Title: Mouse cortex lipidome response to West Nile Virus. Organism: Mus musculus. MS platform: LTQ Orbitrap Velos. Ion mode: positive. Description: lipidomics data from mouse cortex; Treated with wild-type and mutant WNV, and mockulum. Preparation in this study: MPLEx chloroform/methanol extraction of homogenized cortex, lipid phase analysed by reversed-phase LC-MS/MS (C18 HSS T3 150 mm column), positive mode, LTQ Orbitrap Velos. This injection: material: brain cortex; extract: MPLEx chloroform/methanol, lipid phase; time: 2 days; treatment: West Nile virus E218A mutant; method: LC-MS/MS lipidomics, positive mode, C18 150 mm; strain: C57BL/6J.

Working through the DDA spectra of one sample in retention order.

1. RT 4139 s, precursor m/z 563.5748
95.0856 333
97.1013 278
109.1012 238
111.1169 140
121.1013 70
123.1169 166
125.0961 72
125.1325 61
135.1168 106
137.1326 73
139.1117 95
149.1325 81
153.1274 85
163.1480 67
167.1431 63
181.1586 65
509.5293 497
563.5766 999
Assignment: Tentative composition C38H75O2+. This ion alone may not settle the call.
Peak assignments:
- 563.5766 C38H75O2+ precursor
- 509.5293 C34H69O2+ loss of C4H6
- 181.1586 C12H21O+
- 167.1431 C11H19O+
- 163.1480 C12H19+
- 153.1274 C10H17O+
- 149.1325 C11H17+
- 139.1117 C9H15O+
- 137.1326 C10H17+
- 135.1168 C10H15+
- 125.1325 C9H17+
- 125.0961 C8H13O+
- 123.1169 C9H15+
- 121.1013 C9H13+
- 111.1169 C8H15+
- 109.1012 C8H13+
- 97.1013 C7H13+
- 95.0856 C7H11+

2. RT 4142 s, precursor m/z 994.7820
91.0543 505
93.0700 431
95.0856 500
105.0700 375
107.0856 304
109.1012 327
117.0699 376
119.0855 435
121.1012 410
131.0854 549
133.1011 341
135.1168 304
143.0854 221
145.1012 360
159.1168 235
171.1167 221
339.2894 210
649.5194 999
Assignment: Level 3: TG 62:13 | C65H100O6 | [M+NH4]+.
Peak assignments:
- 649.5194 C43H69O4+
- 339.2894 C21H39O3+
- 171.1167 C13H15+
- 159.1168 C12H15+
- 145.1012 C11H13+
- 143.0854 C11H11+
- 135.1168 C10H15+
- 133.1011 C10H13+
- 131.0854 C10H11+
- 121.1012 C9H13+
- 119.0855 C9H11+
- 117.0699 C9H9+
- 109.1012 C8H13+
- 107.0856 C8H11+
- 105.0700 C8H9+
- 95.0856 C7H11+
- 93.0700 C7H9+
- 91.0543 C7H7+

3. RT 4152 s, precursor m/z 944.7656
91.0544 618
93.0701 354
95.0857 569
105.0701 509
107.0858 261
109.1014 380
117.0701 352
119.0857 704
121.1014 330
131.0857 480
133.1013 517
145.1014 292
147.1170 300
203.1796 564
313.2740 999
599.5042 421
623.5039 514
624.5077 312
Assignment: C61H102NO6+; most likely C61H98O6 as [M+NH4]+. No structure assigned. Class: Glycerolipids.
Peak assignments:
- 623.5039 C41H67O4+
- 599.5042 C39H67O4+
- 313.2740 C19H37O3+
- 203.1796 C15H23+
- 147.1170 C11H15+
- 145.1014 C11H13+
- 133.1013 C10H13+
- 131.0857 C10H11+
- 121.1014 C9H13+
- 119.0857 C9H11+
- 117.0701 C9H9+
- 109.1014 C8H13+
- 107.0858 C8H11+
- 105.0701 C8H9+
- 95.0857 C7H11+
- 93.0701 C7H9+
- 91.0544 C7H7+

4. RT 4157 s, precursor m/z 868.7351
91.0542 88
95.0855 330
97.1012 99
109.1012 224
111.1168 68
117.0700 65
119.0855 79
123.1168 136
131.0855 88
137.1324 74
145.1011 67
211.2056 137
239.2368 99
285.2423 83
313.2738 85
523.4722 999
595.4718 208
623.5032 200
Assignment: [M+NH4]+ of TG 52:6, C55H94O6 (rule-based lipid annotation).
Peak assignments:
- 623.5032 C41H67O4+
- 595.4718 C39H63O4+
- 523.4722 C33H63O4+
- 313.2738 C19H37O3+
- 285.2423 C17H33O3+
- 239.2368 C16H31O+
- 211.2056 C14H27O+
- 145.1011 C11H13+
- 137.1324 C10H17+
- 131.0855 C10H11+
- 123.1168 C9H15+
- 119.0855 C9H11+
- 117.0700 C9H9+
- 111.1168 C8H15+
- 109.1012 C8H13+
- 97.1012 C7H13+
- 95.0855 C7H11+
- 91.0542 C7H7+

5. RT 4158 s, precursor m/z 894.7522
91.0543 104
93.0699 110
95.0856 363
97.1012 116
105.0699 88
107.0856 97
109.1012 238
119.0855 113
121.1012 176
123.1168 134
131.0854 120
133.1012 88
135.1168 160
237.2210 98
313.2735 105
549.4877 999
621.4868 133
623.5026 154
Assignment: Level 3: TG 54:7 | C57H96O6 | [M+NH4]+.
Peak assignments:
- 623.5026 C41H67O4+
- 621.4868 C41H65O4+
- 549.4877 C35H65O4+
- 313.2735 C19H37O3+
- 237.2210 C16H29O+
- 135.1168 C10H15+
- 133.1012 C10H13+
- 131.0854 C10H11+
- 123.1168 C9H15+
- 121.1012 C9H13+
- 119.0855 C9H11+
- 109.1012 C8H13+
- 107.0856 C8H11+
- 105.0699 C8H9+
- 97.1012 C7H13+
- 95.0856 C7H11+
- 93.0699 C7H9+
- 91.0543 C7H7+

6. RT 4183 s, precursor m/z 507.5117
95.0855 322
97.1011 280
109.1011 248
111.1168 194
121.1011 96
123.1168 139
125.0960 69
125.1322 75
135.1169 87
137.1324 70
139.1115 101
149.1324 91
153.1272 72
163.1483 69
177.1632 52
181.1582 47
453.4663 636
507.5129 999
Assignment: Tentative composition C34H67O2+.
Peak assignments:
- 507.5129 C34H67O2+ precursor
- 453.4663 C30H61O2+ loss of C4H6
- 181.1582 C12H21O+
- 177.1632 C13H21+
- 163.1483 C12H19+
- 153.1272 C10H17O+
- 149.1324 C11H17+
- 139.1115 C9H15O+
- 137.1324 C10H17+
- 135.1169 C10H15+
- 125.1322 C9H17+
- 125.0960 C8H13O+
- 123.1168 C9H15+
- 121.1011 C9H13+
- 111.1168 C8H15+
- 109.1011 C8H13+
- 97.1011 C7H13+
- 95.0855 C7H11+

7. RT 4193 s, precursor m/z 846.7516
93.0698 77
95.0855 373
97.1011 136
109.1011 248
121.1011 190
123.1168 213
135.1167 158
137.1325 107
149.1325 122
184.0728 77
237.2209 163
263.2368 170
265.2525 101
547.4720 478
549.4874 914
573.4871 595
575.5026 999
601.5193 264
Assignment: Lipid: TG 50:3 (C53H96O6, [M+NH4]+).
Peak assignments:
- 601.5193 C39H69O4+
- 575.5026 C37H67O4+
- 573.4871 C37H65O4+
- 549.4874 C35H65O4+
- 547.4720 C35H63O4+
- 265.2525 C18H33O+
- 263.2368 C18H31O+
- 237.2209 C16H29O+
- 149.1325 C11H17+
- 137.1325 C10H17+
- 135.1167 C10H15+
- 123.1168 C9H15+
- 121.1011 C9H13+
- 109.1011 C8H13+
- 97.1011 C7H13+
- 95.0855 C7H11+
- 93.0698 C7H9+

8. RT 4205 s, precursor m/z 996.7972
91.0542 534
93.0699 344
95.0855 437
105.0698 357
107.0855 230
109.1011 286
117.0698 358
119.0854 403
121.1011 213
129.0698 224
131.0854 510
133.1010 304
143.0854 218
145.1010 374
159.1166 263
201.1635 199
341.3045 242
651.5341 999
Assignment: Lipid: TG 62:12 (C65H102O6, [M+NH4]+).
Peak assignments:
- 651.5341 C43H71O4+
- 341.3045 C21H41O3+
- 201.1635 C15H21+
- 159.1166 C12H15+
- 145.1010 C11H13+
- 143.0854 C11H11+
- 133.1010 C10H13+
- 131.0854 C10H11+
- 129.0698 C10H9+
- 121.1011 C9H13+
- 119.0854 C9H11+
- 117.0698 C9H9+
- 109.1011 C8H13+
- 107.0855 C8H11+
- 105.0698 C8H9+
- 95.0855 C7H11+
- 93.0699 C7H9+
- 91.0542 C7H7+

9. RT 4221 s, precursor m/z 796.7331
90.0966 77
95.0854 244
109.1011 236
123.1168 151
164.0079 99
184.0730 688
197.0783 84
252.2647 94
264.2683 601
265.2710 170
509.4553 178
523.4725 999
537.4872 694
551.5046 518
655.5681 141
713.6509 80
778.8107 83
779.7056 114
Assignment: Formula only (level 4): ion C49H98NO6+; adduct uncertain.
Peak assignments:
- 551.5046 C35H67O4+
- 537.4872 C34H65O4+
- 523.4725 C33H63O4+
- 509.4553 C32H61O4+
- 264.2683 C18H34N+
- 184.0730 C9H12O4+•
- 123.1168 C9H15+
- 109.1011 C8H13+
- 95.0854 C7H11+

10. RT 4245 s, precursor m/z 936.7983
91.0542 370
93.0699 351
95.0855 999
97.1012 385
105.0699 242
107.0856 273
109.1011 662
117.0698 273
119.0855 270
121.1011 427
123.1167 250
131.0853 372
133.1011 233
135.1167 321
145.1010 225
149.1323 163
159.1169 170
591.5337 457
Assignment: C60H106NO6+; most likely C60H102O6 as [M+NH4]+. No structure assigned. Class: Glycerolipids.
Peak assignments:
- 591.5337 C38H71O4+
- 159.1169 C12H15+
- 149.1323 C11H17+
- 145.1010 C11H13+
- 135.1167 C10H15+
- 133.1011 C10H13+
- 131.0853 C10H11+
- 123.1167 C9H15+
- 121.1011 C9H13+
- 119.0855 C9H11+
- 117.0698 C9H9+
- 109.1011 C8H13+
- 107.0856 C8H11+
- 105.0699 C8H9+
- 97.1012 C7H13+
- 95.0855 C7H11+
- 93.0699 C7H9+
- 91.0542 C7H7+

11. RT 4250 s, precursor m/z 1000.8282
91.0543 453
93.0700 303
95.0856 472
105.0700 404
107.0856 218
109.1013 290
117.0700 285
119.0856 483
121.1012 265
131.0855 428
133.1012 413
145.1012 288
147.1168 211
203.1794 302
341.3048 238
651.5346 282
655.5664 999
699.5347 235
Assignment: Lipid: TG 62:10 (C65H106O6, [M+NH4]+). Only the total of carbons and double bonds is known.
Peak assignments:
- 699.5347 C47H71O4+
- 655.5664 C43H75O4+
- 651.5346 C43H71O4+
- 341.3048 C21H41O3+
- 203.1794 C15H23+
- 147.1168 C11H15+
- 145.1012 C11H13+
- 133.1012 C10H13+
- 131.0855 C10H11+
- 121.1012 C9H13+
- 119.0856 C9H11+
- 117.0700 C9H9+
- 109.1013 C8H13+
- 107.0856 C8H11+
- 105.0700 C8H9+
- 95.0856 C7H11+
- 93.0700 C7H9+
- 91.0543 C7H7+

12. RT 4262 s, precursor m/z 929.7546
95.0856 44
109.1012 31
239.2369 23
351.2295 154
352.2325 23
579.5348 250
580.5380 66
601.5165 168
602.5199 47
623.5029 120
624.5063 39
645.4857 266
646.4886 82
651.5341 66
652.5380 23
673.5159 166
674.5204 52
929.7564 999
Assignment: Tentative composition C59H102NaO6+.
Peak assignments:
- 929.7564 C59H102NaO6+ precursor
- 673.5159 C43H70NaO4+
- 645.4857 C41H66NaO4+
- 351.2295 C22H32NaO2+
- 239.2369 C16H31O+
- 109.1012 C8H13+
- 95.0856 C7H11+

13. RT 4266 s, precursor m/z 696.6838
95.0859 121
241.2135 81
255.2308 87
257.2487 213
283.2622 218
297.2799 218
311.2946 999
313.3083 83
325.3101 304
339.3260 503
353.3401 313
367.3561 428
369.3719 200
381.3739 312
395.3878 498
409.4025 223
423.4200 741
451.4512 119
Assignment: C44H90NO4+; most likely C44H86O4 as [M+NH4]+. No structure assigned.
Peak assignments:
- 451.4512 C30H59O2+
- 423.4200 C28H55O2+
- 409.4025 C27H53O2+
- 395.3878 C26H51O2+
- 381.3739 C25H49O2+
- 369.3719 C24H49O2+
- 367.3561 C24H47O2+
- 353.3401 C23H45O2+
- 339.3260 C22H43O2+
- 325.3101 C21H41O2+
- 311.2946 C20H39O2+
- 297.2799 C19H37O2+
- 283.2622 C18H35O2+
- 257.2487 C16H33O2+
- 255.2308 C16H31O2+
- 95.0859 C7H11+

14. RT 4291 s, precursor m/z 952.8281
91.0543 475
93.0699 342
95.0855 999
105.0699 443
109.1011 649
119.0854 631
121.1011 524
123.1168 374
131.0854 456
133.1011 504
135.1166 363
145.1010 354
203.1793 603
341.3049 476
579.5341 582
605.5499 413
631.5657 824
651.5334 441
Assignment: Level 3: TG 58:6 | C61H106O6 | [M+NH4]+.
Peak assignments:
- 651.5334 C43H71O4+
- 631.5657 C41H75O4+
- 605.5499 C39H73O4+
- 579.5341 C37H71O4+
- 341.3049 C21H41O3+
- 203.1793 C15H23+
- 145.1010 C11H13+
- 135.1166 C10H15+
- 133.1011 C10H13+
- 131.0854 C10H11+
- 123.1168 C9H15+
- 121.1011 C9H13+
- 119.0854 C9H11+
- 109.1011 C8H13+
- 105.0699 C8H9+
- 95.0855 C7H11+
- 93.0699 C7H9+
- 91.0543 C7H7+

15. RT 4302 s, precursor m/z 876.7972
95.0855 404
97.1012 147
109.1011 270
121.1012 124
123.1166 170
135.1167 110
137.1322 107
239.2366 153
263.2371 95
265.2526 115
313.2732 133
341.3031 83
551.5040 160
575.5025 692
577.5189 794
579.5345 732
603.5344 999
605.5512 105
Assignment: triacylglycerol; TG 52:2; C55H102O6; [M+NH4]+.
Peak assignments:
- 605.5512 C39H73O4+
- 603.5344 C39H71O4+
- 579.5345 C37H71O4+
- 577.5189 C37H69O4+
- 575.5025 C37H67O4+
- 551.5040 C35H67O4+
- 313.2732 C19H37O3+
- 265.2526 C18H33O+
- 263.2371 C18H31O+
- 239.2366 C16H31O+
- 137.1322 C10H17+
- 135.1167 C10H15+
- 123.1166 C9H15+
- 121.1012 C9H13+
- 109.1011 C8H13+
- 97.1012 C7H13+
- 95.0855 C7H11+

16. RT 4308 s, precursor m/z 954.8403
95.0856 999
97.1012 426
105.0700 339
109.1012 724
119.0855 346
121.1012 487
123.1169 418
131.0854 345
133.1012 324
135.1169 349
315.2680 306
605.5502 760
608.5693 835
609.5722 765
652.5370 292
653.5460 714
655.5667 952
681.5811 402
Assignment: [M+NH4]+ of TG 58:5, C61H108O6 (rule-based lipid annotation).
Peak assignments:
- 681.5811 C45H77O4+
- 655.5667 C43H75O4+
- 605.5502 C39H73O4+
- 315.2680 C22H35O+
- 135.1169 C10H15+
- 133.1012 C10H13+
- 131.0854 C10H11+
- 123.1169 C9H15+
- 121.1012 C9H13+
- 119.0855 C9H11+
- 109.1012 C8H13+
- 105.0700 C8H9+
- 97.1012 C7H13+
- 95.0856 C7H11+

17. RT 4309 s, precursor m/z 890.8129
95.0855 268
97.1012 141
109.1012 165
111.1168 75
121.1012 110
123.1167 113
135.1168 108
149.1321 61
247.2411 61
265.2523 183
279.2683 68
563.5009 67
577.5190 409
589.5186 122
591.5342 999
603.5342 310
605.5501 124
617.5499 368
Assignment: [M+NH4]+ of TG 53:2, C56H104O6 (rule-based lipid annotation).
Peak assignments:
- 617.5499 C40H73O4+
- 605.5501 C39H73O4+
- 603.5342 C39H71O4+
- 591.5342 C38H71O4+
- 589.5186 C38H69O4+
- 577.5190 C37H69O4+
- 563.5009 C36H67O4+
- 279.2683 C19H35O+
- 265.2523 C18H33O+
- 247.2411 C18H31+
- 149.1321 C11H17+
- 135.1168 C10H15+
- 123.1167 C9H15+
- 121.1012 C9H13+
- 111.1168 C8H15+
- 109.1012 C8H13+
- 97.1012 C7H13+
- 95.0855 C7H11+

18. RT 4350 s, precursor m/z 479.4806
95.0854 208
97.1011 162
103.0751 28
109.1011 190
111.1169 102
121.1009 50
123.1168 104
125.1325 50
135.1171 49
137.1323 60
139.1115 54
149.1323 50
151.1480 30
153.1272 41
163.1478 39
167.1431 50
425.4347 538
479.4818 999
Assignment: Tentative composition C32H63O2+.
Peak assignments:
- 479.4818 C32H63O2+ precursor
- 425.4347 C28H57O2+ loss of C4H6
- 167.1431 C11H19O+
- 163.1478 C12H19+
- 153.1272 C10H17O+
- 151.1480 C11H19+
- 149.1323 C11H17+
- 139.1115 C9H15O+
- 137.1323 C10H17+
- 135.1171 C10H15+
- 125.1325 C9H17+
- 123.1168 C9H15+
- 121.1009 C9H13+
- 111.1169 C8H15+
- 109.1011 C8H13+
- 103.0751 C5H11O2+
- 97.1011 C7H13+
- 95.0854 C7H11+

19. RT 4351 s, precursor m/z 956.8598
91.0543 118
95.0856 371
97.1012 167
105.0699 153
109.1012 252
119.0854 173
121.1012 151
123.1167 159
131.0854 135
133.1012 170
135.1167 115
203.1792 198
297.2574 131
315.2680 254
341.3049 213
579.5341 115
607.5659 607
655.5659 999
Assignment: Level 3: TG 58:4 | C61H110O6 | [M+NH4]+.
Peak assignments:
- 655.5659 C43H75O4+
- 607.5659 C39H75O4+
- 579.5341 C37H71O4+
- 341.3049 C21H41O3+
- 315.2680 C22H35O+
- 297.2574 C22H33+
- 203.1792 C15H23+
- 135.1167 C10H15+
- 133.1012 C10H13+
- 131.0854 C10H11+
- 123.1167 C9H15+
- 121.1012 C9H13+
- 119.0854 C9H11+
- 109.1012 C8H13+
- 105.0699 C8H9+
- 97.1012 C7H13+
- 95.0856 C7H11+
- 91.0543 C7H7+

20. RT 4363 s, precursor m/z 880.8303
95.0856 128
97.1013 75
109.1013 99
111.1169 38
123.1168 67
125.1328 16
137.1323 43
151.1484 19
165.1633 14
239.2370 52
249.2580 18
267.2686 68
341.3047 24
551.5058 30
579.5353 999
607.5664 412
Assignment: triacylglycerol; TG 52:0; C55H106O6; [M+NH4]+.
Peak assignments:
- 607.5664 C39H75O4+
- 579.5353 C37H71O4+
- 267.2686 C18H35O+
- 239.2370 C16H31O+
- 137.1323 C10H17+
- 123.1168 C9H15+
- 109.1013 C8H13+
- 97.1013 C7H13+
- 95.0856 C7H11+

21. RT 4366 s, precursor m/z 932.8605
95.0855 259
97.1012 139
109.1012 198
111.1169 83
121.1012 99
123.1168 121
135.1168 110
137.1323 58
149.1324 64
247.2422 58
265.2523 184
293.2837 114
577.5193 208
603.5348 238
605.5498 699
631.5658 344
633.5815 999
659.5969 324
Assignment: Level 3: TG 56:2 | C59H110O6 | [M+NH4]+.
Peak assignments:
- 659.5969 C43H79O4+
- 633.5815 C41H77O4+
- 631.5658 C41H75O4+
- 605.5498 C39H73O4+
- 603.5348 C39H71O4+
- 577.5193 C37H69O4+
- 293.2837 C20H37O+
- 265.2523 C18H33O+
- 247.2422 C18H31+
- 149.1324 C11H17+
- 137.1323 C10H17+
- 135.1168 C10H15+
- 123.1168 C9H15+
- 121.1012 C9H13+
- 111.1169 C8H15+
- 109.1012 C8H13+
- 97.1012 C7H13+
- 95.0855 C7H11+

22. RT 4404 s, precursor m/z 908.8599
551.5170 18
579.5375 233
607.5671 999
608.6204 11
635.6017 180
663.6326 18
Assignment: Level 3: TG 54:0 | C57H110O6 | [M+NH4]+.
Peak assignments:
- 607.5671 C39H75O4+
- 579.5375 C37H71O4+

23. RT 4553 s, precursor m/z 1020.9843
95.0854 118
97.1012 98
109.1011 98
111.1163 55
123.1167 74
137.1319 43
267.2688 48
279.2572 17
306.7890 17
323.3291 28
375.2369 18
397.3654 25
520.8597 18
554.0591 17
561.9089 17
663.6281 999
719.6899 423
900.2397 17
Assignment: triacylglycerol; TG 62:0; C65H126O6; [M+NH4]+.
Peak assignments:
- 719.6899 C47H91O4+
- 663.6281 C43H83O4+
- 267.2688 C18H35O+
- 137.1319 C10H17+
- 123.1167 C9H15+
- 111.1163 C8H15+
- 109.1011 C8H13+
- 97.1012 C7H13+
- 95.0854 C7H11+

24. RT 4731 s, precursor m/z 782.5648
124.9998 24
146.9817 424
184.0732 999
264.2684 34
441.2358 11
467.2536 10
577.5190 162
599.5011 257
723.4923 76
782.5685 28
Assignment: Composition C42H82NNaO8P+; not identified further. Class: Glycerophospholipids.
Peak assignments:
- 782.5685 C42H82NNaO8P+ precursor
- 723.4923 C39H73NaO8P+ loss of C3H9N
- 146.9817 C2H5NaO4P+

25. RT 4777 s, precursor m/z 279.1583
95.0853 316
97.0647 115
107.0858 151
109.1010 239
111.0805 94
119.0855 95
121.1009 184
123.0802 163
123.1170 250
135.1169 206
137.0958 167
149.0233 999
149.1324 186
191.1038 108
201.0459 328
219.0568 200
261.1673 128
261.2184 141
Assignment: C16H23O4+; most likely C16H22O4 as [M+H]+. No structure assigned. Class: Benzene and substituted derivatives.
Peak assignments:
- 149.1324 C11H17+ loss of C5H6O4
- 149.0233 C8H5O3+ loss of C8H18O
- 137.0958 C9H13O+ loss of C7H10O3
- 135.1169 C10H15+ loss of C6H8O4
- 123.1170 C9H15+ loss of C7H8O4
- 123.0802 C8H11O+ loss of C8H12O3
- 121.1009 C9H13+ loss of C7H10O4
- 119.0855 C9H11+ loss of C7H12O4
- 111.0805 C7H11O+ loss of C9H12O3
- 109.1010 C8H13+ loss of C8H10O4
- 107.0858 C8H11+ loss of C8H12O4
- 97.0647 C6H9O+ loss of C10H14O3
- 95.0853 C7H11+ loss of C9H12O4
Ranked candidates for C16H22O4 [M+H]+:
- 30% Dibutyl phthalate, CCCCOC(=O)c1ccccc1C(=O)OCCCC
- 5% Diisobutyl phthalate, CC(C)COC(=O)c1ccccc1C(=O)OCC(C)C
- 65% other

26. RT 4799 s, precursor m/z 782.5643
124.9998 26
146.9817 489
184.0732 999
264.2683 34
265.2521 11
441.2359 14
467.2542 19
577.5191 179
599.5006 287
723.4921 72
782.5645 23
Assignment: Composition C42H82NNaO8P+; not identified further. Class: Glycerophospholipids.
Peak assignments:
- 782.5645 C42H82NNaO8P+ precursor
- 723.4921 C39H73NaO8P+ loss of C3H9N
- 146.9817 C2H5NaO4P+

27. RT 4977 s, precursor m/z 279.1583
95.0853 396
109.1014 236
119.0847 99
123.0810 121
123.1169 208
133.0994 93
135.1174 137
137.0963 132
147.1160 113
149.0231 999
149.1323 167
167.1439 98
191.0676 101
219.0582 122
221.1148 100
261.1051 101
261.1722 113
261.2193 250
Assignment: C16H23O4+; most likely C16H22O4 as [M+H]+. No structure assigned. Class: Benzene and substituted derivatives.
Peak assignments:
- 167.1439 C11H19O+ loss of C5H4O3
- 149.1323 C11H17+ loss of C5H6O4
- 149.0231 C8H5O3+ loss of C8H18O
- 147.1160 C11H15+ loss of C5H8O4
- 137.0963 C9H13O+ loss of C7H10O3
- 135.1174 C10H15+ loss of C6H8O4
- 123.1169 C9H15+ loss of C7H8O4
- 123.0810 C8H11O+ loss of C8H12O3
- 119.0847 C9H11+ loss of C7H12O4
- 109.1014 C8H13+ loss of C8H10O4
- 95.0853 C7H11+ loss of C9H12O4
Ranked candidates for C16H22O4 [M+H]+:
- 30% Dibutyl phthalate, CCCCOC(=O)c1ccccc1C(=O)OCCCC
- 5% Diisobutyl phthalate, CC(C)COC(=O)c1ccccc1C(=O)OCC(C)C
- 65% other

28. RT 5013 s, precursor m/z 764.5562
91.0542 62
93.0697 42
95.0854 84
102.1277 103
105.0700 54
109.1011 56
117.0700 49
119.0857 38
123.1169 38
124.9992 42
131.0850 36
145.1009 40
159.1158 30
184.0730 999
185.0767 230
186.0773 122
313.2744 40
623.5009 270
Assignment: ether phosphatidylcholine; PC O-36:6; C44H78NO7P; [M+H]+.
Peak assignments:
- 184.0730 C5H15NO4P+
- 124.9992 C2H6O4P+
- 117.0700 C9H9+
- 109.1011 C8H13+
- 105.0700 C8H9+
- 102.1277 C6H16N+
- 95.0854 C7H11+
- 93.0697 C7H9+
- 91.0542 C7H7+

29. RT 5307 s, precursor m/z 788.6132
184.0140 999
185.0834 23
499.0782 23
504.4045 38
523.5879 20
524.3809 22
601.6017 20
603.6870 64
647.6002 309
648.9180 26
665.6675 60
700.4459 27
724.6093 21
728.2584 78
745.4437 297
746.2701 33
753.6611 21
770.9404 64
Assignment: [M+H]+ of PE 39:1, C44H86NO8P (rule-based lipid annotation).
Peak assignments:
- 647.6002 C42H79O4+ loss of C2H8NO4P
